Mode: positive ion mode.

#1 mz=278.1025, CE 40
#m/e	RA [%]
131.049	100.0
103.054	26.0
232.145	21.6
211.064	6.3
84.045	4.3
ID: Main product ions: 131.049 C9H7O+, 103.054 C8H7+, 84.045 C4H6NO+. Composition C14H16NO5+; not identified further. Likely class: Carboxylic acids and derivatives. Confidence 1.00.

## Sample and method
Species named by the depositors: Homo sapiens
Data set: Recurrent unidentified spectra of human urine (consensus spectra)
